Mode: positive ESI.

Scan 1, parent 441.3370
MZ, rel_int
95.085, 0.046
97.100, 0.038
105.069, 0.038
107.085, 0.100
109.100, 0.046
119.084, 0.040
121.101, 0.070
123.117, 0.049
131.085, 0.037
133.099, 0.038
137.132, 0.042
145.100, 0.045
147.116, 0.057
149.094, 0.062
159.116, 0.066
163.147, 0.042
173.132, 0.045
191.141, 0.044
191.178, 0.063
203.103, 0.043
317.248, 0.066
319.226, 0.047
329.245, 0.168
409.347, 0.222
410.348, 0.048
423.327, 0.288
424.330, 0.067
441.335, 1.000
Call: Tentative composition C29H45O3+. tR 693 s.
Assigned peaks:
- 95.085 = C7H11+
- 97.100 = C7H13+
- 105.069 = C8H9+
- 107.085 = C8H11+
- 109.100 = C8H13+
- 119.084 = C9H11+
- 123.117 = C9H15+
- 131.085 = C10H11+
- 137.132 = C10H17+
- 145.100 = C11H13+
- 147.116 = C11H15+
- 149.094 = C10H13O+
- 159.116 = C12H15+
- 163.147 = C12H19+
- 173.132 = C13H17+
- 191.141 = C13H19O+
- 191.178 = C14H23+
- 317.248 = C21H33O2+
- 319.226 = C20H31O3+
- 329.245 = C22H33O2+
- 423.327 = C29H43O2+ (H2O lost)
- 441.335 = C29H45O3+ (precursor)

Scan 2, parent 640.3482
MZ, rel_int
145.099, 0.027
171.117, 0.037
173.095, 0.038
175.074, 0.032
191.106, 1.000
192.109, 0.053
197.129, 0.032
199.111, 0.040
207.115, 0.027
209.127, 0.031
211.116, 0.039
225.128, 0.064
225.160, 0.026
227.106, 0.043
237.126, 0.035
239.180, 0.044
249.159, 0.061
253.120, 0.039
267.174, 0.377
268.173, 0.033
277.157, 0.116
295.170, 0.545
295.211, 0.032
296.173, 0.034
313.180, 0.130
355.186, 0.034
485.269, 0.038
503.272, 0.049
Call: No confident match or formula. tR 701 s.

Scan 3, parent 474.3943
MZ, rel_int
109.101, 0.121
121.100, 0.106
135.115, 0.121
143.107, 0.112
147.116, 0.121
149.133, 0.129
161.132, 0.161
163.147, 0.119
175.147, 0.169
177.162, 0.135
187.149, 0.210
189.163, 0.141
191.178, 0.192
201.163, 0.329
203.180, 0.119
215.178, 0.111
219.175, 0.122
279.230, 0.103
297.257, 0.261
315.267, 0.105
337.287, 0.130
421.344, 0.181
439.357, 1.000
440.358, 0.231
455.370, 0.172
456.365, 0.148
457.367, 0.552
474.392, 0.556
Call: Ion C30H52NO3+, likely [M+NH4]+ of C30H48O3; structure open. tR 701 s.
Assigned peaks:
- 109.101 = C8H13+
- 135.115 = C10H15+
- 143.107 = C8H15O2+
- 147.116 = C11H15+
- 163.147 = C12H19+
- 175.147 = C13H19+
- 177.162 = C13H21+
- 187.149 = C14H19+
- 189.163 = C14H21+
- 191.178 = C14H23+
- 201.163 = C15H21+
- 203.180 = C15H23+
- 215.178 = C16H23+
- 219.175 = C15H23O+
- 279.230 = C18H31O2+
- 297.257 = C22H33+
- 315.267 = C22H35O+
- 421.344 = C30H45O+ (2 H2O + NH3 lost)
- 439.357 = C30H47O2+ (H2O + NH3 lost)
- 457.367 = C30H49O3+ (NH3 lost)
- 474.392 = C30H52NO3+ (precursor)

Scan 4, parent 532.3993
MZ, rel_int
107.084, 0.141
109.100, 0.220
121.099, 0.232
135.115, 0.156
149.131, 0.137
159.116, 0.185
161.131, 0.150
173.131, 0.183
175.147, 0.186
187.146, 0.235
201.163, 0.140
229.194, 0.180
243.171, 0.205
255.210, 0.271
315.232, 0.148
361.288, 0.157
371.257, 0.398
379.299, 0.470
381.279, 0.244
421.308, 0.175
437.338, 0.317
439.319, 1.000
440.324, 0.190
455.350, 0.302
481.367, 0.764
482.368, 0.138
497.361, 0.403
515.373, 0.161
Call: Ion C32H54NO5+, likely [M+NH4]+ of C32H50O5; structure open. tR 707 s.
Assigned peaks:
- 107.084 = C8H11+
- 109.100 = C8H13+
- 135.115 = C10H15+
- 159.116 = C12H15+
- 173.131 = C13H17+
- 175.147 = C13H19+
- 187.146 = C14H19+
- 201.163 = C15H21+
- 229.194 = C17H25+
- 243.171 = C17H23O+
- 255.210 = C19H27+
- 315.232 = C21H31O2+
- 371.257 = C24H35O3+
- 421.308 = C29H41O2+
- 437.338 = C30H45O2+ (C2H9NO3 lost)
- 439.319 = C29H43O3+ (C3H11NO2 lost)
- 455.350 = C30H47O3+ (C2H7NO2 lost)
- 497.361 = C32H49O4+ (H2O + NH3 lost)
- 515.373 = C32H51O5+ (NH3 lost)

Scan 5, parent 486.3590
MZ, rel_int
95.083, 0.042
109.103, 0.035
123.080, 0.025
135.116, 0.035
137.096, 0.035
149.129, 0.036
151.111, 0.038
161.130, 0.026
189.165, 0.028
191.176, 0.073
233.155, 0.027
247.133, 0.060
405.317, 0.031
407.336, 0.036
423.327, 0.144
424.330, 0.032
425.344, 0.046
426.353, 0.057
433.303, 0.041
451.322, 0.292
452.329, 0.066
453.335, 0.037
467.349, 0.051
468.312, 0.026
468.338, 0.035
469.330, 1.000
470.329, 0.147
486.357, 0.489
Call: Ion C30H48NO4+, likely [M+NH4]+ of C30H44O4; structure open. Likely class: Prenol lipids. tR 708 s.
Assigned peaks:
- 247.133 = C15H19O3+
- 423.327 = C29H43O2+ (CH5NO2 lost)
- 425.344 = C29H45O2+ (CH3NO2 lost)
- 451.322 = C30H43O3+ (H2O + NH3 lost)
- 469.330 = C30H45O4+ (NH3 lost)
- 470.329 = C29H44NO4+ (CH4 lost)
- 486.357 = C30H48NO4+ (precursor)

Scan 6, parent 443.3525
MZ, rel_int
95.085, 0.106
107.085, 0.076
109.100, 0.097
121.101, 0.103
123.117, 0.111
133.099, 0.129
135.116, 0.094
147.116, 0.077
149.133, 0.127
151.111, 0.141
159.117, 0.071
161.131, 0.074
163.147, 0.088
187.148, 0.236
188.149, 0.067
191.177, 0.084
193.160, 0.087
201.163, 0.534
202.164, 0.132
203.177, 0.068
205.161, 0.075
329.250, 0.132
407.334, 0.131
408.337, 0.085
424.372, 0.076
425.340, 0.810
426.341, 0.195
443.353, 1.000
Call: Composition C29H47O3+; not identified further. tR 710 s.
Assigned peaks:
- 95.085 = C7H11+
- 107.085 = C8H11+
- 109.100 = C8H13+
- 123.117 = C9H15+
- 135.116 = C10H15+
- 147.116 = C11H15+
- 151.111 = C10H15O+
- 159.117 = C12H15+
- 163.147 = C12H19+
- 187.148 = C14H19+
- 191.177 = C14H23+
- 193.160 = C13H21O+
- 201.163 = C15H21+
- 203.177 = C15H23+
- 329.250 = C22H33O2+
- 407.334 = C29H43O+ (2 H2O lost)
- 425.340 = C29H45O2+ (H2O lost)
- 443.353 = C29H47O3+ (precursor)

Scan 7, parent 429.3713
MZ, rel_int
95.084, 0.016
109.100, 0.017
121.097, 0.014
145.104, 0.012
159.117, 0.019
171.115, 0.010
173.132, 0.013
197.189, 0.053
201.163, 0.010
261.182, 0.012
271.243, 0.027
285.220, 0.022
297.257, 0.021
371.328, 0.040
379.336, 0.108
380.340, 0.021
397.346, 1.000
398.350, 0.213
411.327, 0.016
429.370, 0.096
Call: Composition C29H49O2+; not identified further. tR 713 s.
Assigned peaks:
- 197.189 = C13H25O+
- 379.336 = C28H43+ (CH6O2 lost)
- 397.346 = C28H45O+ (CH4O lost)
- 429.370 = C29H49O2+ (precursor)

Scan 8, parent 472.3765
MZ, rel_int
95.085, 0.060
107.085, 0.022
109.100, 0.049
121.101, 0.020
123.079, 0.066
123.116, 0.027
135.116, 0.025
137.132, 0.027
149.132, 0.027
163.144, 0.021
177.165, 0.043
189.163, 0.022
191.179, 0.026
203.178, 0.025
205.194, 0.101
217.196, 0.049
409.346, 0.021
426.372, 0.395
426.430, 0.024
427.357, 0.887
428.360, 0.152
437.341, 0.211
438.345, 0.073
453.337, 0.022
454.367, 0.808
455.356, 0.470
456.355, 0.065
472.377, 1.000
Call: Composition C30H50NO3+; not identified further. tR 714 s.
Assigned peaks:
- 95.085 = C7H11+
- 109.100 = C8H13+
- 123.079 = C8H11O+
- 177.165 = C13H21+
- 205.194 = C15H25+
- 217.196 = C16H25+
- 426.372 = C29H48NO+ (CH2O2 lost)
- 427.357 = C29H47O2+ (CH3NO lost)
- 437.341 = C30H45O2+ (H2O + NH3 lost)
- 454.367 = C30H48NO2+ (H2O lost)
- 455.356 = C30H47O3+ (NH3 lost)
- 472.377 = C30H50NO3+ (precursor)

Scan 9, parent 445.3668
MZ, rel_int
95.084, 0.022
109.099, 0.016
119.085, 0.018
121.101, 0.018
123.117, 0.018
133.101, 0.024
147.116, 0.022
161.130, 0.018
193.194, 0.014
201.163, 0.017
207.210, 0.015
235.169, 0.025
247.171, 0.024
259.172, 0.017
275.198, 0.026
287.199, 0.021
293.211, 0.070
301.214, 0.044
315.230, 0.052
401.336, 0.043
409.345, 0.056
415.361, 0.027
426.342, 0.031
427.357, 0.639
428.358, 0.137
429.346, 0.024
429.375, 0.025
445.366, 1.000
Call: Composition C29H49O3+; not identified further. tR 716 s.
Ranked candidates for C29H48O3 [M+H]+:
- CC(C)CCCC(C)C1CCC2(C)C1(C)CCC13OC21CCC1C(C)OC(=O)CCC13C (8%)
- CC(C)CCCC(C)C1CCC2C3CC=C4CC(O)(CC(=O)O)CCC4(C)C3CCC12C (4%)
- CC(C)CCCC(C)C1CCC2C3CC4(OCCO4)C4CC(=O)CCC4(C)C3CCC12C (4%)
- something else (84%)
Assigned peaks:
- 275.198 = C18H27O2+
- 293.211 = C18H29O3+
- 301.214 = C20H29O2+
- 315.230 = C21H31O2+
- 401.336 = C27H45O2+ (C2H4O lost)
- 409.345 = C29H45O+ (2 H2O lost)
- 415.361 = C28H47O2+ (CH2O lost)
- 427.357 = C29H47O2+ (H2O lost)
- 445.366 = C29H49O3+ (precursor)

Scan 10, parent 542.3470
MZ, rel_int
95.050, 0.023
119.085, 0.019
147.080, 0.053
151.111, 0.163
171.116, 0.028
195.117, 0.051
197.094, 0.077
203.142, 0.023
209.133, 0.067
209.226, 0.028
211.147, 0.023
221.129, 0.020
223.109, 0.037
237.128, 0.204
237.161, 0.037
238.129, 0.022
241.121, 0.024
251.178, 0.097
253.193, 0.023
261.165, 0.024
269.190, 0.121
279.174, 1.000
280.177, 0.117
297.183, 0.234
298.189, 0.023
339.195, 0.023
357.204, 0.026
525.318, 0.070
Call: Ion C32H48NO6+, likely [M+NH4]+ of C32H44O6; structure open. Likely class: Prenol lipids. tR 719 s.
Assigned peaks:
- 147.080 = C10H11O+
- 151.111 = C10H15O+
- 195.117 = C15H15+
- 197.094 = C14H13O+
- 209.133 = C16H17+
- 237.128 = C17H17O+
- 251.178 = C19H23+
- 269.190 = C19H25O+
- 279.174 = C20H23O+
- 297.183 = C20H25O2+
- 525.318 = C32H45O6+ (NH3 lost)

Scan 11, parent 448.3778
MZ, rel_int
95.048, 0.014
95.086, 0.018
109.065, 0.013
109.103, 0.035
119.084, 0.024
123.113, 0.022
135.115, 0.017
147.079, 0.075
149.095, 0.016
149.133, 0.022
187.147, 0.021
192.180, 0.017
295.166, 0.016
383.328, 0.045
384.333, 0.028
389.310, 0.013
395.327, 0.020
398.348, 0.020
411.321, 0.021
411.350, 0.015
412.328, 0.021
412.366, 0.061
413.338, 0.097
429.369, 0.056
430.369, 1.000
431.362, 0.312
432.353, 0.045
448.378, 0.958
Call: Composition C28H50NO3+; not identified further. tR 722 s.
Assigned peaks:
- 147.079 = C10H11O+
- 383.328 = C27H43O+ (CH7NO2 lost)
- 413.338 = C28H45O2+ (H2O + NH3 lost)
- 430.369 = C28H48NO2+ (H2O lost)
- 448.378 = C28H50NO3+ (precursor)

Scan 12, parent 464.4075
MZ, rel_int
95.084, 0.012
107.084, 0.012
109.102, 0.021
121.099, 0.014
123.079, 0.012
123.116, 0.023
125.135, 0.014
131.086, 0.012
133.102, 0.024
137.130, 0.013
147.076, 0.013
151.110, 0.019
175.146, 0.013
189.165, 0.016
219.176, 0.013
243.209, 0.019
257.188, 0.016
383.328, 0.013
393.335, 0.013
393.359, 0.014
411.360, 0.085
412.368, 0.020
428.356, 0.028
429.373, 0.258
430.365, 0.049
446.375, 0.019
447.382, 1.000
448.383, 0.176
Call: Ion C29H54NO3+, likely [M+NH4]+ of C29H50O3; structure open. tR 722 s.
Assigned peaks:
- 411.360 = C29H47O+ (2 H2O + NH3 lost)
- 429.373 = C29H49O2+ (H2O + NH3 lost)
- 430.365 = C28H48NO2+ (CH6O lost)
- 447.382 = C29H51O3+ (NH3 lost)

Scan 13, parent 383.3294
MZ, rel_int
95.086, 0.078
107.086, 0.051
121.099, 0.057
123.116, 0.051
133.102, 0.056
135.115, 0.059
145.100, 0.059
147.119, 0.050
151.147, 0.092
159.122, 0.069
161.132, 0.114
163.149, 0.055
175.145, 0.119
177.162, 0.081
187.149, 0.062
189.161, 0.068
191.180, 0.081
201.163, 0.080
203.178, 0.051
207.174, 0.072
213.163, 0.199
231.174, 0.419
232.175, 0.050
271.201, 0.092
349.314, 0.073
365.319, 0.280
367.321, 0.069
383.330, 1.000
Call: Composition C27H43O+; not identified further. Likely class: Steroids and steroid derivatives. Possibly formed in the source. tR 728 s.
Assigned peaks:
- 95.086 = C7H11+
- 107.086 = C8H11+
- 123.116 = C9H15+
- 145.100 = C11H13+
- 151.147 = C11H19+
- 163.149 = C12H19+
- 177.162 = C13H21+
- 187.149 = C14H19+
- 191.180 = C14H23+
- 201.163 = C15H21+
- 203.178 = C15H23+
- 207.174 = C14H23O+
- 213.163 = C16H21+
- 231.174 = C16H23O+
- 365.319 = C27H41+ (H2O lost)
- 383.330 = C27H43O+ (precursor)

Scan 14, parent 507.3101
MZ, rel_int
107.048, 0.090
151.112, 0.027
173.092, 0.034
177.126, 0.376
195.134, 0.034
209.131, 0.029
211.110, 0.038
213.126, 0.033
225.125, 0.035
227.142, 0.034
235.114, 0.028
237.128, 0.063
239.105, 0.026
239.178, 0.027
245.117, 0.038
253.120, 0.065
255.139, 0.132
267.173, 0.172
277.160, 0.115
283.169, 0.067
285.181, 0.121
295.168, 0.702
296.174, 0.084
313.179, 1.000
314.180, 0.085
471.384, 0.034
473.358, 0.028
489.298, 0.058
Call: Composition C32H43O5+; not identified further. tR 743 s.
Assigned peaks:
- 107.048 = C7H7O+
- 177.126 = C12H17O+
- 237.128 = C17H17O+
- 253.120 = C17H17O2+
- 255.139 = C17H19O2+
- 267.173 = C19H23O+
- 277.160 = C20H21O+
- 283.169 = C19H23O2+
- 285.181 = C19H25O2+
- 295.168 = C20H23O2+
- 313.179 = C20H25O3+
- 489.298 = C32H41O4+ (H2O lost)

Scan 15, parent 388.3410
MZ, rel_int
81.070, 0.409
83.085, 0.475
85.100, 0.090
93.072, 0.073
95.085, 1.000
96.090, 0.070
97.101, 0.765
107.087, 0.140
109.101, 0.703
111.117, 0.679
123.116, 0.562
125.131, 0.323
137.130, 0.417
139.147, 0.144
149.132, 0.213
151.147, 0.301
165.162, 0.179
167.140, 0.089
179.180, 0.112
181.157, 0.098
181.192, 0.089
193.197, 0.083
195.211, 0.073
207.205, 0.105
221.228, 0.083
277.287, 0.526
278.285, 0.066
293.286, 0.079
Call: Ion C22H46NO4+, likely [M+NH4]+ of C22H42O4; structure open. tR 743 s.
Assigned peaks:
- 81.070 = C6H9+
- 83.085 = C6H11+
- 85.100 = C6H13+
- 95.085 = C7H11+
- 97.101 = C7H13+
- 107.087 = C8H11+
- 109.101 = C8H13+
- 111.117 = C8H15+
- 123.116 = C9H15+
- 125.131 = C9H17+
- 139.147 = C10H19+
- 151.147 = C11H19+
- 165.162 = C12H21+
- 179.180 = C13H23+
- 181.157 = C12H21O+
- 193.197 = C14H25+
- 195.211 = C14H27+
- 277.287 = C20H37+
- 278.285 = C19H36N+
- 293.286 = C20H37O+ (C2H9NO3 lost)

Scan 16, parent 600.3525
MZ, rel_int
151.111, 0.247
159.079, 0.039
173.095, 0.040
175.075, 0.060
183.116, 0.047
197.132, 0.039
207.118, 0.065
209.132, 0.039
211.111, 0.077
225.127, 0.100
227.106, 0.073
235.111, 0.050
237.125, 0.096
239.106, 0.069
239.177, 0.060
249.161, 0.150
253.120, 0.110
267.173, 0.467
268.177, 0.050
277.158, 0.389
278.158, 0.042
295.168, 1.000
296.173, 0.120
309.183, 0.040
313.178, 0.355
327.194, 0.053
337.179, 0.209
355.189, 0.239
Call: Ion C34H50NO8+, likely [M+NH4]+ of C34H46O8; structure open. Likely class: Prenol lipids. tR 749 s.
Assigned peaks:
- 151.111 = C10H15O+
- 175.075 = C11H11O2+
- 183.116 = C14H15+
- 207.118 = C16H15+
- 211.111 = C15H15O+
- 225.127 = C16H17O+
- 227.106 = C15H15O2+
- 235.111 = C17H15O+
- 237.125 = C17H17O+
- 239.106 = C16H15O2+
- 239.177 = C18H23+
- 249.161 = C19H21+
- 253.120 = C17H17O2+
- 267.173 = C19H23O+
- 277.158 = C20H21O+
- 295.168 = C20H23O2+
- 313.178 = C20H25O3+
- 327.194 = C21H27O3+
- 337.179 = C22H25O3+
- 355.189 = C22H27O4+

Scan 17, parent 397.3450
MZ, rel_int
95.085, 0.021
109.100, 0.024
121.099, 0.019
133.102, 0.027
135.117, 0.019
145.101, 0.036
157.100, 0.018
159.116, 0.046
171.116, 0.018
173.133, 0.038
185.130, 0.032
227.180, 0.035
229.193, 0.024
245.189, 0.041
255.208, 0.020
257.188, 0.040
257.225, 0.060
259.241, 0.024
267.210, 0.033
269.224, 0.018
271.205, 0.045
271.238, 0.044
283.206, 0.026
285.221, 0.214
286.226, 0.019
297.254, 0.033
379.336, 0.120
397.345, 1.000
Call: Tentative composition C28H45O+. tR 750 s.
Assigned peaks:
- 95.085 = C7H11+
- 109.100 = C8H13+
- 135.117 = C10H15+
- 145.101 = C11H13+
- 157.100 = C12H13+
- 159.116 = C12H15+
- 171.116 = C13H15+
- 173.133 = C13H17+
- 185.130 = C14H17+
- 227.180 = C17H23+
- 229.193 = C17H25+
- 245.189 = C17H25O+
- 255.208 = C19H27+
- 257.188 = C18H25O+
- 257.225 = C19H29+
- 259.241 = C19H31+
- 267.210 = C20H27+
- 269.224 = C20H29+
- 271.205 = C19H27O+
- 283.206 = C20H27O+
- 285.221 = C20H29O+
- 297.254 = C22H33+
- 379.336 = C28H43+ (H2O lost)
- 397.345 = C28H45O+ (precursor)

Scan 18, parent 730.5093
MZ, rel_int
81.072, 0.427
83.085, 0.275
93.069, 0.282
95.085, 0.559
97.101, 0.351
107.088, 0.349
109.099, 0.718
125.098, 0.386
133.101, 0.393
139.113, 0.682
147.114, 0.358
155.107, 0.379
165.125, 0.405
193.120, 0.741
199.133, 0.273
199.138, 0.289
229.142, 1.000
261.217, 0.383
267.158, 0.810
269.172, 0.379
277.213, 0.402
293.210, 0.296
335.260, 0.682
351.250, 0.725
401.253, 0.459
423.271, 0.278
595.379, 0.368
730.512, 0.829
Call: Composition C39H72NO11+; not identified further. tR 751 s.
Assigned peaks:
- 83.085 = C6H11+
- 93.069 = C7H9+
- 95.085 = C7H11+
- 97.101 = C7H13+
- 109.099 = C8H13+
- 139.113 = C9H15O+
- 155.107 = C9H15O2+
- 165.125 = C11H17O+
- 193.120 = C12H17O2+
- 199.133 = C11H19O3+
- 229.142 = C12H21O4+
- 267.158 = C15H23O4+
- 269.172 = C15H25O4+
- 277.213 = C18H29O2+
- 293.210 = C18H29O3+
- 351.250 = C21H35O4+
- 401.253 = C21H37O7+
- 423.271 = C24H39O6+
- 730.512 = C39H72NO11+ (precursor)

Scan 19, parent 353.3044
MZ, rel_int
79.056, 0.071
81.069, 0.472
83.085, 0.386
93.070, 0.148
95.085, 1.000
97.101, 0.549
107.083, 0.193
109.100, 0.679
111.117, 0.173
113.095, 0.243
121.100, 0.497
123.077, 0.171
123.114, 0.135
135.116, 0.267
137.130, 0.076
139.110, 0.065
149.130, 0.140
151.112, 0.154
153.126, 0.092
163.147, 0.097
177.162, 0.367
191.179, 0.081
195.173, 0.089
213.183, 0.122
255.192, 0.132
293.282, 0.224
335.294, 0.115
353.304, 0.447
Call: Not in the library, but it fragments like Lactobacillic acid (CCCCCCC1CC1CCCCCCCCCC(=O)O) offset by +56.0262 = +C3H4O. Likely C22H40O3, observed as [M+H]+. The link is tentative. tR 753 s.
Assigned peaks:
- 79.056 = C6H7+
- 81.069 = C6H9+
- 83.085 = C6H11+
- 93.070 = C7H9+
- 95.085 = C7H11+
- 97.101 = C7H13+
- 109.100 = C8H13+
- 111.117 = C8H15+
- 135.116 = C10H15+
- 139.110 = C9H15O+
- 151.112 = C10H15O+
- 153.126 = C10H17O+
- 163.147 = C12H19+
- 177.162 = C13H21+
- 191.179 = C14H23+
- 195.173 = C13H23O+
- 293.282 = C20H37O+ (C2H4O2 lost)
- 335.294 = C22H39O2+ (H2O lost)
- 353.304 = C22H41O3+ (precursor)

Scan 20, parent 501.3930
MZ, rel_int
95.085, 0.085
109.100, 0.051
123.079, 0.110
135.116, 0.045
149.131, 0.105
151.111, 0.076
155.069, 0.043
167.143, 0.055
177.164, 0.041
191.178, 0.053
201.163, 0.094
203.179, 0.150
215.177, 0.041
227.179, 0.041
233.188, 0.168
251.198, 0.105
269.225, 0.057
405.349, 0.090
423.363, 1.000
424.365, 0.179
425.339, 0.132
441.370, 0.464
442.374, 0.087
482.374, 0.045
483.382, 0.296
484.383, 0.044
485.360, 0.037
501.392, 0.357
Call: Composition C32H53O4+; not identified further. Likely class: Prenol lipids. tR 754 s.
Assigned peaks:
- 95.085 = C7H11+
- 109.100 = C8H13+
- 123.079 = C8H11O+
- 135.116 = C10H15+
- 151.111 = C10H15O+
- 155.069 = C8H11O3+
- 167.143 = C11H19O+
- 177.164 = C13H21+
- 191.178 = C14H23+
- 201.163 = C15H21+
- 203.179 = C15H23+
- 215.177 = C16H23+
- 227.179 = C17H23+
- 233.188 = C16H25O+
- 251.198 = C16H27O2+
- 269.225 = C20H29+
- 405.349 = C30H45+ (C2H8O4 lost)
- 423.363 = C30H47O+ (C2H6O3 lost)
- 425.339 = C29H45O2+ (C3H8O2 lost)
- 441.370 = C30H49O2+ (C2H4O2 lost)
- 483.382 = C32H51O3+ (H2O lost)
- 501.392 = C32H53O4+ (precursor)

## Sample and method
Organism or sample type: Euphorbia milii
Mass spectrometer: Maxis II q-TOF
Study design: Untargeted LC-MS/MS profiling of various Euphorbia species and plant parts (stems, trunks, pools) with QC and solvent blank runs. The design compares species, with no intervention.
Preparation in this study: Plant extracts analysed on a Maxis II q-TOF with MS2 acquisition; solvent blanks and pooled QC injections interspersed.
Dataset: Various plant parts
Tags: Euphorbia, LC-MS
